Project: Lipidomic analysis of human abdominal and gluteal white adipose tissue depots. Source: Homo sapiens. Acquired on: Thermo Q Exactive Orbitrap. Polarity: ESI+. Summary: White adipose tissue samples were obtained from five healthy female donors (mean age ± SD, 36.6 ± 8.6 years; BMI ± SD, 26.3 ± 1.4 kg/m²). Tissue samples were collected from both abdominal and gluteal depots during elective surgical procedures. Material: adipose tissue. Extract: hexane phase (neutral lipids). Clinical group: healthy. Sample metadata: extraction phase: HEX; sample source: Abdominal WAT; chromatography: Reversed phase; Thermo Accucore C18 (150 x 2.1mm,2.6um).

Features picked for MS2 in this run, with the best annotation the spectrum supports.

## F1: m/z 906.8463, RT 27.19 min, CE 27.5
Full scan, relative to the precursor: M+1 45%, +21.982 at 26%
m/z:67.055 abundance:21 label:C5H7+, m/z:71.086 abundance:30 label:C5H11+, m/z:81.071 abundance:44 label:C6H9+, m/z:83.086 abundance:34 label:C6H11+, m/z:95.086 abundance:60 label:C7H11+, m/z:97.102 abundance:32 label:C7H13+, m/z:109.102 abundance:36 label:C8H13+, m/z:605.550 abundance:100, m/z:606.554 abundance:27, m/z:607.563 abundance:59
Level 3: TG 54:1 | C57H108O6 | [M+NH4]+.

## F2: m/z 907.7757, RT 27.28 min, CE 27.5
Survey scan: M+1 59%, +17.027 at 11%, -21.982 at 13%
m/z:81.071 abundance:11 label:C6H9+, m/z:83.086 abundance:10 label:C6H11+, m/z:95.086 abundance:14 label:C7H11+, m/z:97.102 abundance:9 label:C7H13+, m/z:109.102 abundance:8 label:C8H13+, m/z:603.536 abundance:24, m/z:605.550 abundance:9 label:C37H74NaO4+, m/z:606.554 abundance:13, m/z:625.518 abundance:32 label:C39H70NaO4+, m/z:907.773 abundance:100 label:C57H104NaO6+ precursor
Tentative composition C57H104NaO6+.

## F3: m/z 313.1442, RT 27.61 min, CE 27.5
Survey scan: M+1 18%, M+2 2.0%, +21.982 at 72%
m/z:57.071 abundance:10 label:C4H9+, m/z:59.050 abundance:4 label:C3H7O+, m/z:71.086 abundance:8 label:C5H11+, m/z:81.071 abundance:5 label:C6H9+, m/z:85.102 abundance:4 label:C6H13+, m/z:91.055 abundance:100 label:C7H7+, m/z:95.086 abundance:6 label:C7H11+, m/z:149.024 abundance:29 label:C8H5O3+, m/z:191.071 abundance:4 label:C11H11O3+, m/z:209.081 abundance:7 label:C11H13O4+
Benzyl butyl phthalate, CCCCOC(=O)c1ccccc1C(=O)OCc1ccccc1 or a close isomer (C19H20O4, [M+H]+).
Structure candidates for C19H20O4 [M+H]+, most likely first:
  0.90 Benzyl butyl phthalate, CCCCOC(=O)c1ccccc1C(=O)OCc1ccccc1
  0.10 something else

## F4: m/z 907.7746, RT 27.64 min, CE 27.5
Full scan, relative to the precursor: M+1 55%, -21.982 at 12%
m/z:81.071 abundance:11 label:C6H9+, m/z:83.086 abundance:9 label:C6H11+, m/z:95.086 abundance:13 label:C7H11+, m/z:97.102 abundance:9 label:C7H13+, m/z:109.102 abundance:9 label:C8H13+, m/z:603.536 abundance:24, m/z:605.550 abundance:9 label:C37H74NaO4+, m/z:606.555 abundance:14, m/z:625.517 abundance:32 label:C39H70NaO4+, m/z:907.773 abundance:100 label:C57H104NaO6+ precursor
Tentative composition C57H104NaO6+.

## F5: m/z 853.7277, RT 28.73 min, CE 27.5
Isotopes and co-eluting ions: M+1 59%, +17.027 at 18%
m/z:71.086 abundance:10 label:C5H11+, m/z:81.071 abundance:10 label:C6H9+, m/z:95.086 abundance:15 label:C7H11+, m/z:109.102 abundance:10 label:C8H13+, m/z:549.489 abundance:13, m/z:571.471 abundance:15 label:C35H64NaO4+, m/z:575.504 abundance:13, m/z:580.537 abundance:12, m/z:597.487 abundance:14 label:C37H66NaO4+, m/z:853.726 abundance:100 label:C53H98NaO6+ precursor
Likely formula C53H98O6 ([M+Na]+, ion C53H98NaO6+). Likely class: Glycerolipids.

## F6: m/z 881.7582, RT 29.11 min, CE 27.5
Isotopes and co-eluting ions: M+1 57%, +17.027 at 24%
m/z:81.071 abundance:6 label:C6H9+, m/z:83.086 abundance:5 label:C6H11+, m/z:95.086 abundance:8 label:C7H11+, m/z:97.102 abundance:4 label:C7H13+, m/z:109.102 abundance:5 label:C8H13+, m/z:577.520 abundance:19, m/z:599.502 abundance:21 label:C37H68NaO4+, m/z:603.536 abundance:12, m/z:625.517 abundance:15 label:C39H70NaO4+, m/z:881.757 abundance:100 label:C55H102NaO6+ precursor
Likely formula C55H102O6 ([M+Na]+, ion C55H102NaO6+). Likely class: Glycerolipids.

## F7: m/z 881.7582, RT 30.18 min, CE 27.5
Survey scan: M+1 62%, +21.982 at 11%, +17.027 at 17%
m/z:71.086 abundance:4 label:C5H11+, m/z:81.071 abundance:6 label:C6H9+, m/z:83.086 abundance:6 label:C6H11+, m/z:95.086 abundance:8 label:C7H11+, m/z:109.102 abundance:6 label:C8H13+, m/z:577.520 abundance:19, m/z:599.502 abundance:22 label:C37H68NaO4+, m/z:603.536 abundance:10, m/z:625.517 abundance:14, m/z:881.758 abundance:100 label:C55H102NaO6+ precursor
Likely formula C55H102O6 ([M+Na]+, ion C55H102NaO6+). Likely class: Glycerolipids.

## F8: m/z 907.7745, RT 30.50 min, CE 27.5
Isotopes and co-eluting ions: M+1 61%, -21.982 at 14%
m/z:69.071 abundance:7 label:C5H9+, m/z:81.071 abundance:10 label:C6H9+, m/z:83.086 abundance:8 label:C6H11+, m/z:95.086 abundance:13 label:C7H11+, m/z:97.102 abundance:7 label:C7H13+, m/z:109.102 abundance:8 label:C8H13+, m/z:603.536 abundance:25, m/z:606.554 abundance:8, m/z:625.518 abundance:32 label:C39H70NaO4+, m/z:907.774 abundance:100 label:C57H104NaO6+ precursor
Likely formula C57H104O6 ([M+Na]+, ion C57H104NaO6+). Likely class: Glycerolipids.

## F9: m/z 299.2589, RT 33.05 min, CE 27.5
m/z:57.071 abundance:67 label:C4H9+, m/z:67.055 abundance:45 label:C5H7+, m/z:69.071 abundance:64 label:C5H9+, m/z:81.071 abundance:91 label:C6H9+, m/z:83.086 abundance:92 label:C6H11+, m/z:95.086 abundance:100 label:C7H11+, m/z:97.102 abundance:89 label:C7H13+, m/z:109.102 abundance:70 label:C8H13+, m/z:123.117 abundance:40, m/z:245.227 abundance:41 label:C18H29+
The ion is C18H35O3+. Likely class: Fatty Acyls.

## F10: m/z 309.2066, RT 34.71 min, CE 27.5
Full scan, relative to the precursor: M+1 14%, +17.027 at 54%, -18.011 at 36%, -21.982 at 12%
m/z:57.071 abundance:20 label:C4H9+, m/z:59.050 abundance:100 label:C3H7O+, m/z:69.071 abundance:16 label:C5H9+, m/z:71.086 abundance:20 label:C5H11+, m/z:95.086 abundance:19 label:C7H11+, m/z:101.097 abundance:21 label:C6H13O+, m/z:117.091 abundance:20 label:C6H13O2+, m/z:123.081 abundance:22 label:C8H11O+, m/z:273.185 abundance:25, m/z:291.196 abundance:45 label:C18H27O3+
The ion is C18H29O4+.
